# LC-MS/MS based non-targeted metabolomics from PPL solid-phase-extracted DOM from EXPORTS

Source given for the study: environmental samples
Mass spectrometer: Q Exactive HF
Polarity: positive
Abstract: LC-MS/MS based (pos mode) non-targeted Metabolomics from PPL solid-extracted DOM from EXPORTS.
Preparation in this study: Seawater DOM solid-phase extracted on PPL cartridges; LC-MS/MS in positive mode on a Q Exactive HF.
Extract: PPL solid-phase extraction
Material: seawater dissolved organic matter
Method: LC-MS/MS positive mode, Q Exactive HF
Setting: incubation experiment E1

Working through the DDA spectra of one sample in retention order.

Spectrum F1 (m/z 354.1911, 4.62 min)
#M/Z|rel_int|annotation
59.0497|31|C3H7O+
74.0971|100|
109.0643|5|C7H9O+
117.0917|9|C6H13O2+
175.1130|7|C12H15O+ (C6H13NO5 lost)
187.1101|6|
217.8192|23|
219.1022|9|C13H15O3+ (C5H13NO3 lost)
247.1356|6|
255.1391|6|C17H19O2+ (CH9NO4 lost)
273.1137|7|C16H17O4+ (C2H11NO2 lost)
273.1478|7|
301.1442|11|C18H21O4+ (2 H2O + NH3 lost)
308.1516|10|
318.1393|6|
319.1534|10|
336.1462|12|
337.1638|18|
Assignment: The ion is C18H28NO6+. Estimated probability 0.97.

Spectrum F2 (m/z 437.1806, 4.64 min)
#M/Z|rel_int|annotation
58.0419|8|
73.0290|20|C3H5O2+
73.0653|3|
74.0971|13|
75.1003|2|
80.0550|16|
87.0444|11|C4H7O2+
89.0602|100|C4H9O2+
90.0632|4|
102.0680|10|
107.0705|2|
111.0725|3|
124.0807|4|
133.0859|34|C6H13O3+
177.1123|7|C8H17O4+
295.1323|3|
373.1664|3|
419.1709|2|
Assignment: Likely formula C22H28O9 ([M+H]+, ion C22H29O9+). Estimated probability 0.83.

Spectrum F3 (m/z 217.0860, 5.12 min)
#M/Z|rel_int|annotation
105.0701|9|C8H9+ (C5H4O3 lost)
129.0703|9|C10H9+ (C3H4O3 lost)
131.0856|8|C10H11+ (C3H2O3 lost)
143.0859|16|C11H11+ (C2H2O3 lost)
145.1012|10|C11H13+ (C2O3 lost)
147.0803|15|C10H11O+ (C3H2O2 lost)
157.1012|17|
161.0595|11|C10H9O2+ (C3H4O lost)
161.0961|65|C11H13O+ (C2O2 lost)
171.0804|63|C12H11O+ (CH2O2 lost)
171.1168|30|
173.0962|7|C12H13O+ (CO2 lost)
175.0756|11|C11H11O2+ (C2H2O lost)
189.0910|100|C12H13O2+ (CO lost)
189.1265|9|
199.0752|13|C13H11O2+ (H2O lost)
199.1111|12|
217.0855|85|precursor
Assignment: The ion is C13H13O3+. Estimated probability 1.00.
